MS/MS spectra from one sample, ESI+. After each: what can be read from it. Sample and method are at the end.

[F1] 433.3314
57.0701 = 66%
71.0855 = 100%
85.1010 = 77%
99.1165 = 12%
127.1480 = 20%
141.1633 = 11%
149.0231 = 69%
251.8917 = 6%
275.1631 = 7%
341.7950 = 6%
Ion formula C27H45O4+; adduct and structure open. (p = 1.00). RT = 177 s.
Peaks:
  275.1631 = C17H23O3+
  149.0231 = C8H5O3+
  141.1633 = C10H21+
  127.1480 = C9H19+
  99.1165 = C7H15+
  85.1010 = C6H13+
  71.0855 = C5H11+
  57.0701 = C4H9+

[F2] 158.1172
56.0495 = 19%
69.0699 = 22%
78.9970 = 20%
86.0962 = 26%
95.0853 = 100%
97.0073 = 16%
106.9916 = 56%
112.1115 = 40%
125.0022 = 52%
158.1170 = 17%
Ion formula C8H16NO2+; adduct and structure open. (p = 1.00). RT = 175 s.
Peaks:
  158.1170 = precursor
  112.1115 = C7H14N+
  95.0853 = C7H11+
  86.0962 = C5H12N+
  69.0699 = C5H9+
  56.0495 = C3H6N+
Possible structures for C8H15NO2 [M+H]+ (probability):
  0.12 2-aminooct-4-enoic acid, CCCC=CCC(N)C(=O)O
  0.03 2-amino-6-methylhept-5-enoic acid, CC(C)=CCCC(N)C(=O)O
  0.85 something else

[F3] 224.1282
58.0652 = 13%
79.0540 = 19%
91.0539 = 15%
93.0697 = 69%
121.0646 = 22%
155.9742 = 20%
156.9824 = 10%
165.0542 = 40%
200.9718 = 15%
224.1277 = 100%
Ion formula C12H18NO3+; adduct and structure open. (p = 1.00). RT = 181 s.
Peaks:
  224.1277 = precursor
  165.0542 = C9H9O3+
  121.0646 = C8H9O+
  93.0697 = C7H9+
  91.0539 = C7H7+
  79.0540 = C6H7+
  58.0652 = C3H8N+

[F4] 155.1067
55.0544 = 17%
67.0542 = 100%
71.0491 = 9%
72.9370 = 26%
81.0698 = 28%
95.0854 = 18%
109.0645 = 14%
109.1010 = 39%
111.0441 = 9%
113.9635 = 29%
C9H15O2+; most likely C9H14O2 as [M+H]+. No structure assigned. (p = 0.83). RT = 181 s.
Peaks:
  111.0441 = C6H7O2+
  109.1010 = C8H13+
  109.0645 = C7H9O+
  95.0854 = C7H11+
  81.0698 = C6H9+
  71.0491 = C4H7O+
  67.0542 = C5H7+
  55.0544 = C4H7+

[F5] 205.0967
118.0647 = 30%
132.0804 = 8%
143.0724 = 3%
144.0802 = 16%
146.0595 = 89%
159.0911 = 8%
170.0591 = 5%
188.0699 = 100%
Neutral formula C11H12N2O2 ([M+H]+); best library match Tryptophan, SMILES NC(Cc1c[nH]c2ccccc12)C(=O)O. The spectrum does not separate it from O=C(O)CNCc1c[nH]c2ccccc12. RT = 176 s.
Peaks:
  188.0699 = C11H10NO2+
  170.0591 = C11H8NO+
  159.0911 = C10H11N2+
  146.0595 = C9H8NO+
  144.0802 = C10H10N+
  132.0804 = C9H10N+
  118.0647 = C8H8N+

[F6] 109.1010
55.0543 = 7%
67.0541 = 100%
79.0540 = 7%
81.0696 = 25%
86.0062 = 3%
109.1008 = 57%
Ion formula C8H13+; adduct and structure open. (p = 1.00). RT = 175 s.
Peaks:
  109.1008 = precursor
  81.0696 = C6H9+
  79.0540 = C6H7+
  67.0541 = C5H7+
  55.0543 = C4H7+

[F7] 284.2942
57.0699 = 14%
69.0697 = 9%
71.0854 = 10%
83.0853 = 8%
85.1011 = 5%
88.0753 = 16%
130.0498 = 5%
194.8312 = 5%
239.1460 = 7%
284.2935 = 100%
Ion formula C18H38NO+; adduct and structure open. (p = 0.98). RT = 177 s.
Peaks:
  284.2935 = precursor
  88.0753 = C4H10NO+
  85.1011 = C6H13+
  83.0853 = C6H11+
  71.0854 = C5H11+
  69.0697 = C5H9+
  57.0699 = C4H9+
Possible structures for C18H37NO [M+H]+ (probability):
  0.10 4-tetradecylmorpholine, CCCCCCCCCCCCCCN1CCOCC1
  0.06 4-(6-methyltridecyl)morpholine, CCCCCCCC(C)CCCCCN1CCOCC1
  0.84 something else

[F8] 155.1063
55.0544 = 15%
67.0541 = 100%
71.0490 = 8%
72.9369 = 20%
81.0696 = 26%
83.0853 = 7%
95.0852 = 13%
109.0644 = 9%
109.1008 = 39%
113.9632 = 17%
C9H15O2+; most likely C9H14O2 as [M+H]+. No structure assigned. (p = 0.83). RT = 174 s.
Peaks:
  109.1008 = C8H13+
  109.0644 = C7H9O+
  95.0852 = C7H11+
  83.0853 = C6H11+
  81.0696 = C6H9+
  71.0490 = C4H7O+
  67.0541 = C5H7+
  55.0544 = C4H7+

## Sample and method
Sample origin: Mus musculus
Acquired on: Q Exactive
Title: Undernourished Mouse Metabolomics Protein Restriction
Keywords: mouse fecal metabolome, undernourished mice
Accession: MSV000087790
